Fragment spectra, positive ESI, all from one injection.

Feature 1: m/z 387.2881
81.0697 15 C6H9+
95.0853 15 C7H11+
105.0696 16 C8H9+
107.0853 14 C8H11+
119.0853 15 C9H11+
133.1009 12 C10H13+
145.1008 16 C11H13+
159.1164 15 C12H15+
199.1477 13 C15H19+
213.1633 13 C16H21+
319.2412 13 C24H31+ loss of CH8O3
337.2516 17 C24H33O+ loss of CH6O2
369.2777 100 C25H37O2+ loss of H2O
387.2885 24 C25H39O3+ precursor
Identity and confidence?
Composition C25H39O3+; not identified further. tR 2.8 min.

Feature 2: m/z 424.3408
55.0544 6 C4H7+
60.0809 13 C3H10N+
67.0542 4
69.0698 8 C5H9+
81.0697 4 C6H9+
83.0853 4 C6H11+
84.0806 3
85.0282 100 C4H5O2+
95.0853 4
144.1014 3
252.2679 8 C17H34N+
270.2785 4 C17H36NO+
406.2702 3
424.3404 76 C25H46NO4+ precursor
Which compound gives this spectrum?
Composition C25H46NO4+; not identified further. tR 2.9 min.

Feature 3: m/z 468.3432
60.0809 12 C3H10N+
71.0728 4
86.0961 27 C5H12N+
98.9839 2
104.1066 100 C5H14NO+
124.9995 17 C2H6O4P+
184.0728 16 C5H15NO4P+
468.3427 31 C23H51NO6P+ precursor
Annotation?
Composition C23H51NO6P+; not identified further. Possibly formed in the source. tR 2.9 min.

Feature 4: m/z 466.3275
60.0809 17 C3H10N+
71.0728 11
86.0962 85 C5H12N+
98.9839 8 H4O4P+
104.1067 95 C5H14NO+
124.9995 61 C2H6O4P+
181.0255 15 C5H10O5P+
184.0729 39 C5H15NO4P+
240.0989 9 C8H19NO5P+
466.3280 100 C23H49NO6P+ precursor
Which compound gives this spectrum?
Lipid LPC O-15:1 (C23H48NO6P, [M+H]+); chains and positions are not fixed. tR 2.9 min.

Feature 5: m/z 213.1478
55.0544 20 C4H7+
57.0700 13 C4H9+
72.0807 14
88.0754 11
93.0697 15 C7H9+
95.0852 14 C7H11+
107.0852 23 C8H11+
111.0438 100 C6H7O2+
125.0594 30 C7H9O2+ loss of C5H12O
135.0802 15 C9H11O+ loss of C3H10O2
135.1166 28 C10H15+ loss of C2H6O3
145.1008 18 C11H13+ loss of CH8O3
163.1112 28 C11H15O+ loss of CH6O2
181.1219 78 C11H17O2+ loss of CH4O
Which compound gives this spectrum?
Composition C12H21O3+; not identified further. tR 2.9 min.

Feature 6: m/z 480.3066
55.0544 10 C4H7+
60.0809 19 C3H10N+
62.0601 16 C2H8NO+
69.0698 13 C5H9+
71.0728 13
83.0853 10 C6H11+
86.0961 93 C5H12N+
98.9839 14 H4O4P+
104.1067 100 C5H14NO+
124.9995 67 C2H6O4P+
126.0216 10
181.0255 14 C5H10O5P+
184.0728 40 C5H15NO4P+
339.2881 60 C21H39O3+
What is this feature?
Composition C23H47NO7P+; not identified further. tR 2.9 min.

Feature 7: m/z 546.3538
60.0809 13 C3H10N+
71.0729 5
86.0962 50 C5H12N+
98.9838 3
104.1067 74 C5H14NO+
124.9995 30 C2H6O4P+
184.0729 100 C5H15NO4P+
528.3436 4 C28H51NO6P+ loss of H2O
546.3544 22 C28H53NO7P+ precursor
What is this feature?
Level 3: LPC 20:3 | C28H52NO7P | [M+H]+. tR 2.9 min.

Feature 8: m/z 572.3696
60.0809 18 C3H10N+
71.0728 7
86.0962 57 C5H12N+
98.9838 5
104.1067 92 C5H14NO+
124.9995 33
184.0729 100
554.3572 4 C28H54NNaO6P+ loss of H2O
572.3689 20 C28H56NNaO7P+ precursor
Which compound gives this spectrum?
Composition C28H56NNaO7P+; not identified further. This ion alone may not settle the call. tR 3.0 min.

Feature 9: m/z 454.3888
57.0336 4 C3H5O+
57.0700 7 C4H9+
60.0809 13 C3H10N+
62.0601 6 C2H8NO+
69.0698 3
71.0854 4 C5H11+
81.0697 3
83.0853 3
85.0282 100 C4H5O2+
95.0853 4
104.1067 8 C5H14NO+
144.1014 3
313.2729 24 C19H37O3+
454.3874 54 C27H52NO4+ precursor
Best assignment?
CAR 20:1, C27H51NO4, [M+H]+; acylcarnitine by its class-specific fragments. tR 3.0 min.

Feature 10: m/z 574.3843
60.0809 17 C3H10N+
67.0541 2
71.0729 6
81.0696 2
86.0962 52 C5H12N+
98.9839 5 H4O4P+
104.1067 98 C5H14NO+
124.9995 31 C2H6O4P+
184.0730 100 C5H15NO4P+
556.3739 6 C30H55NO6P+ loss of H2O
574.3849 24 C30H57NO7P+ precursor
Identity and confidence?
LPC 22:3, C30H56NO7P, [M+H]+; lysophosphatidylcholine by its class-specific fragments. tR 3.0 min.

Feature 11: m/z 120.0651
56.0496 60 C3H6N+ loss of CH2O2 + H2O
57.0337 3
60.0445 10 C2H6NO+ loss of C2H4O2
72.0807 2
74.0599 100 C3H8NO+ loss of CH2O2
84.0442 4
91.0540 7
93.0697 17
102.0547 28 C4H8NO2+ loss of H2O
103.0540 73
Annotation?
Ion C4H10NO3+, likely [M+H]+ of C4H9NO3; structure open. tR 3.1 min.
Candidates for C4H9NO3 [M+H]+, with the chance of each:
- 47% threonine, CC(O)C(N)C(=O)O
- 7% O=C(O)CNCCO
- 46% other

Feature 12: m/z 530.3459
57.0700 10 C4H9+
81.0697 6 C6H9+
85.0645 9 C5H9O+
91.0540 19 C7H7+
104.1067 8
111.0801 7 C7H11O+
127.0750 7 C7H11O2+
133.1008 100 C10H13+
149.0957 22 C10H13O+
153.0907 7 C9H13O2+
171.1011 15 C9H15O3+
189.1117 20 C9H17O4+
337.1996 5 C19H29O5+
485.2885 6 C29H41O6+ loss of C2H7N
What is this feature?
Composition C31H48NO6+; not identified further. tR 3.2 min.

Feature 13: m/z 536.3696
55.0544 11 C4H7+
60.0809 17 C3H10N+
62.0601 20 C2H8NO+
69.0698 14 C5H9+
71.0728 11
81.0697 9 C6H9+
83.0854 8 C6H11+
86.0962 76 C5H12N+
98.9839 14 H4O4P+
104.1067 100 C5H14NO+
124.9995 53 C2H6O4P+
181.0254 12 C5H10O5P+
184.0729 38 C5H15NO4P+
395.3508 62 C25H47O3+
Best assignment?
Composition C27H55NO7P+; not identified further. tR 3.2 min.

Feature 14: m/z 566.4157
57.0700 3
60.0809 17 C3H10N+
71.0728 5
71.0854 2
86.0962 53 C5H12N+
98.9839 4 H4O4P+
104.1067 100 C5H14NO+
124.9995 30 C2H6O4P+
184.0729 99 C5H15NO4P+
425.3953 3
548.4055 6 C29H59NO6P+ loss of H2O
566.4149 28 C29H61NO7P+ precursor
Best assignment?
[M+H]+ of LPC 21:0, C29H60NO7P (rule-based lipid annotation). tR 3.2 min.

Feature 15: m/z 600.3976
55.0543 3
59.0493 7 C3H7O+
60.0810 8 C3H10N+
69.0697 3
71.0729 5
81.0696 3
83.0851 3
86.0962 32 C5H12N+
104.1067 100 C5H14NO+
124.9995 6
146.9816 8 C2H5NaO4P+
184.0730 22
541.3263 22 C27H51NaO7P+ loss of C3H9N
600.3989 18 C30H60NNaO7P+ precursor
Which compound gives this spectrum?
Lipid LPC 22:1 (C30H60NO7P, [M+Na]+); chains and positions are not fixed. tR 3.2 min.

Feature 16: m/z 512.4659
57.0336 4
57.0700 3
60.0809 11 C3H10N+
85.0282 100 C4H5O2+
86.0962 4 C5H12N+
104.1067 6 C5H14NO+
144.1019 2
184.0729 2
204.0859 2
453.3893 2
512.4660 47 C31H62NO4+ precursor
Identity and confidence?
Composition C31H62NO4+; not identified further. tR 3.3 min.

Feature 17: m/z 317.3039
55.0544 5
56.0496 4
57.0337 100 C3H5O+
57.0701 75 C4H9+
67.0541 5
69.0700 6 C5H9+
71.0854 50 C5H11+
75.0439 79 C3H7O2+
81.0697 4
83.0851 4
85.1010 29 C6H13+
86.0960 6
93.0545 60 C3H9O3+
95.0853 3
Identity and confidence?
[M+H]+ of C19H40O3. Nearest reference: MG O-16:0; the fit is partial. tR 3.3 min.

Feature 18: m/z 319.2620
67.0542 35 C5H7+
79.0540 28 C6H7+
81.0697 39 C6H9+
91.0539 25 C7H7+
93.0696 47 C7H9+
95.0852 31 C7H11+
105.0696 24 C8H9+
107.0852 26 C8H11+
119.0852 25 C9H11+
121.1008 35 C9H13+
133.1008 20 C10H13+
147.1163 15 C11H15+
287.2361 21 C20H31O+ loss of CH4O
319.2622 100 C21H35O2+ precursor
Identity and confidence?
Composition C21H35O2+; not identified further. tR 3.4 min.

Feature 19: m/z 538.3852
57.0701 13 C4H9+
60.0809 12 C3H10N+
62.0601 10 C2H8NO+
82.0649 9 C5H8N+
86.0962 29 C5H12N+
104.1067 100 C5H14NO+
124.9996 18 C2H6O4P+
148.0035 67
184.0730 30 C5H15NO4P+
264.2680 38 C18H34N+
282.2782 12 C18H36NO+
397.3663 36 C25H49O3+
502.2573 17
520.2687 16
Identity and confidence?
Composition C27H57NO7P+; not identified further. tR 3.4 min.

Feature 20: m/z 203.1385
55.0545 5 C4H7+
69.0698 5 C5H9+
70.0652 5 C4H8N+
72.0807 18 C4H10N+
84.0442 3
86.0962 100 C5H12N+
91.0540 7 C7H7+
105.0696 8 C8H9+ loss of CH10N2O3
119.0852 8
132.1016 33 C6H14NO2+ loss of C3H5NO
133.1010 6
147.1169 3
157.1334 7 C8H17N2O+ loss of CH2O2
203.1424 14
What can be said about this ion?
Ion C9H19N2O3+, likely [M+H]+ of C9H18N2O3; structure open. tR 3.5 min.

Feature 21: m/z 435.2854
55.0544 6 C4H7+
57.0337 4 C3H5O+
57.0700 3
67.0543 9 C5H7+
69.0699 6 C5H9+
81.0697 14 C6H9+
83.0856 4 C6H11+
93.0697 3
95.0853 12 C7H11+
97.1008 5 C7H13+
109.1011 7 C8H13+
112.9996 100 CH6O4P+
169.0257 60 C4H10O5P+
187.0362 10 C4H12O6P+
Which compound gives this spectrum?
Ion C22H44O6P+, likely [M+H]+ of C22H43O6P; structure open. tR 3.5 min.
Candidates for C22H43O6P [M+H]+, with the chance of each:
- 15% CCCCCCCCC=CCCCCCCC=COCC(O)COP(=O)(O)OC (in silico)
- 85% other

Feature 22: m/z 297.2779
55.0544 63 C4H7+
57.0700 56 C4H9+
67.0542 40 C5H7+
69.0698 100 C5H9+
81.0697 67 C6H9+
83.0853 64 C6H11+
93.0697 46 C7H9+
95.0853 62 C7H11+
97.1009 52 C7H13+
107.0852 39 C8H11+
121.1009 49 C9H13+
135.1165 50 C10H15+
247.2414 82 C18H31+ loss of CH6O2
265.2520 66 C18H33O+ loss of CH4O
What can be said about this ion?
Composition C19H37O2+; not identified further. Possibly formed in the source. tR 3.5 min.

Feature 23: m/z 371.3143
55.0544 32 C4H7+
57.0701 32 C4H9+
67.0544 9
71.0854 28 C5H11+
81.0695 9
83.0490 13 C5H7O+
86.0963 9
101.0595 85 C5H9O2+
111.0438 80 C6H7O2+
129.0543 100 C6H9O3+
147.0649 72 C6H11O4+
184.0729 27
264.2680 8
355.2168 8
Best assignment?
Level 3: C22H42O4 | [M+H]+ | Di(2-ethylhexyl) adipate or isomer | CCCCC(CC)COC(=O)CCCCC(=O)OCC(CC)CCCC. tR 3.6 min.

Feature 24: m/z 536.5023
55.0544 5 C4H7+
56.0497 5 C3H6N+
67.0542 6 C5H7+
79.0541 4 C6H7+
81.0697 5 C6H9+
82.0649 21 C5H8N+
93.0697 4
95.0853 5 C7H11+
96.0805 5 C6H10N+
250.2523 7 C17H32N+
262.2523 100 C18H32N+
264.2678 4
280.2627 9 C18H34NO+
518.4919 10 C34H64NO2+ loss of H2O
What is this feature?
Ion C34H66NO3+, likely [M+H]+ of C34H65NO3; structure open. Class: Sphingolipids. tR 3.7 min.

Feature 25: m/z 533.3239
57.0699 19 C4H9+
73.0282 19
81.0696 17 C6H9+
95.0852 15 C7H11+
105.0002 35
105.0695 17 C8H9+
106.9962 26
126.0217 100 C2H8NO3S+
159.1165 17 C12H15+
319.2404 20
337.2510 36
462.2667 76 C26H40NO4S+ loss of H9NO3
480.2765 65 C26H42NO5S+ loss of 2 H2O + NH3
498.2846 16
Identity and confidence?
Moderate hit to Taurocholic acid, CC(CCC(=O)NCCS(=O)(=O)O)C1CCC2C3C(O)CC4CC(O)CCC4(C)C3CC(O)C12C; C26H45NO7S as [M+NH4]+. The formula is firmer than the structure. tR 3.9 min.

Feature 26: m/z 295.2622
55.0544 63 C4H7+
67.0542 69 C5H7+
69.0698 84 C5H9+
81.0697 100 C6H9+
83.0854 60 C6H11+
93.0696 44 C7H9+
95.0852 83 C7H11+
97.1009 46 C7H13+
109.1008 45 C8H13+
114.0661 53
181.9664 54
217.0141 67
245.2263 68 C18H29+ loss of CH6O2
263.2362 62 C18H31O+ loss of CH4O
What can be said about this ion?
Level 4: C19H35O2+. tR 3.9 min.

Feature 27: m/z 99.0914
56.0497 72 C3H6N+ loss of C2H5N
57.0449 11 C2H5N2+ loss of C3H6
58.0289 24
58.0653 31 C3H8N+ loss of C2H3N
67.0416 3
70.0650 4 C4H8N+ loss of CH3N
71.0603 8 C3H7N2+ loss of C2H4
72.0443 22
72.0807 4
81.0446 11
82.0284 4
82.0649 100 C5H8N+ loss of NH3
99.0915 62 C5H11N2+ precursor
What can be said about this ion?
Composition C5H11N2+; not identified further. tR 4.3 min.

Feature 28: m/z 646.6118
55.0545 7 C4H7+
56.0496 7 C3H6N+
67.0541 9 C5H7+
79.0541 6 C6H7+
81.0697 9 C6H9+
82.0649 25 C5H8N+
95.0855 8 C7H11+
96.0806 6 C6H10N+
250.2529 8 C17H32N+
252.2679 6 C17H34N+
262.2524 100 C18H32N+
264.2680 52 C18H34N+
280.2632 9 C18H34NO+
628.5980 7
What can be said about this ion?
Lipid: Cer 42:3;O2 (C42H79NO3, [M+H]+). tR 4.6 min.

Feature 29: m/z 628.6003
55.0544 4 C4H7+
56.0496 6 C3H6N+
67.0542 7 C5H7+
79.0540 7 C6H7+
81.0698 9 C6H9+
82.0649 28 C5H8N+
93.0697 4
95.0853 7 C7H11+
96.0806 6 C6H10N+
250.2526 7 C17H32N+
262.2523 100 C18H32N+
264.2679 46 C18H34N+
280.2632 10 C18H34NO+
628.6027 7 C42H78NO2+ precursor
Annotation?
Level 3: Cer 42:3;O2 | C42H79NO3 | [M+H-H2O]+. Only the total of carbons and double bonds is known. tR 4.7 min.

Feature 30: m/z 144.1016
55.0545 15 C4H7+ loss of C3H7NO2
56.0496 7 C3H6N+ loss of C4H8O2
59.0605 9
60.0444 8 C2H6NO+ loss of C5H8O
70.0651 16 C4H8N+ loss of C3H6O2
72.0807 29 C4H10N+ loss of C3H4O2
81.0698 12 C6H9+ loss of CH5NO2
84.0443 12 C4H6NO+ loss of C3H8O
84.0805 7 C5H10N+ loss of C2H4O2
85.0282 27 C4H5O2+ loss of C3H9N
86.0962 47 C5H12N+ loss of C2H2O2
98.0599 42 C5H8NO+ loss of C2H6O
98.0962 100 C6H12N+ loss of CH2O2
144.1016 19 C7H14NO2+ precursor
What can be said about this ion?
Composition C7H14NO2+; not identified further. tR 5.0 min.

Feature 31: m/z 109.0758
53.0388 1 C4H5+ loss of C2H4N2
56.0496 2 C3H6N+ loss of C3H3N
65.0385 2 C5H5+ loss of CH4N2
67.0416 1
67.0542 2 C5H7+ loss of CH2N2
68.0494 15 C4H6N+ loss of C2H3N
69.0570 2
80.0494 2 C5H6N+ loss of CH3N
81.0334 2
81.0446 2 C4H5N2+ loss of C2H4
81.0696 1
82.0649 10 C5H8N+ loss of HCN
92.0493 2 C6H6N+ loss of NH3
109.0758 100 C6H9N2+ precursor
Which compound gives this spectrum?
Composition C6H9N2+; not identified further. Class: Organonitrogen compounds. tR 5.1 min.

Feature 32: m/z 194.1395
70.0651 29 C4H8N+
83.0602 32 C4H7N2+
98.0962 26 C6H12N+ loss of C3H4N4
110.0711 38 C5H8N3+ loss of C4H8N2
111.0914 54 C6H11N2+ loss of C3H5N3
112.0867 55 C5H10N3+ loss of C4H6N2
120.0806 24
135.0437 49
136.0867 91 C7H10N3+ loss of C2H6N2
151.0973 41 C7H11N4+ loss of C2H5N
152.1175 25 C8H14N3+ loss of CH2N2
153.1130 57 C7H13N4+ loss of C2H3N
177.1128 38
194.1399 100 C9H16N5+ precursor
Which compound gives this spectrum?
Tentative composition C9H16N5+. tR 5.3 min.

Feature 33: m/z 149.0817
65.0386 3 C5H5+ loss of C2H4N4
67.0291 36 C3H3N2+ loss of C4H6N2
68.0495 4 C4H6N+ loss of C3H3N3
81.0446 9 C4H5N2+ loss of C3H4N2
95.0603 3 C5H7N2+ loss of C2H2N2
106.0397 8 C5H4N3+ loss of C2H5N
106.0729 4
107.0602 8 C6H7N2+ loss of CH2N2
108.0556 11 C5H6N3+ loss of C2H3N
108.0684 7 C6H8N2+•
121.0279 6
122.0710 33 C6H8N3+ loss of HCN
140.0816 6
149.0816 100 C7H9N4+ precursor
What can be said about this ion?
Composition C7H9N4+; not identified further. tR 5.3 min.

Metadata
Organism: Mus musculus
Acquired on: Q Exactive
Study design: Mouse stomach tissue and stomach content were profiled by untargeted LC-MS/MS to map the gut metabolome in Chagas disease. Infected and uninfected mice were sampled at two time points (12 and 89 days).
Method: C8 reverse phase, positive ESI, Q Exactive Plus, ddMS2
Material: stomach tissue
Time: 12 days
Stomach position: left
Health: Chagas disease (infected)
Study: Mice GIMap Stomach Positive
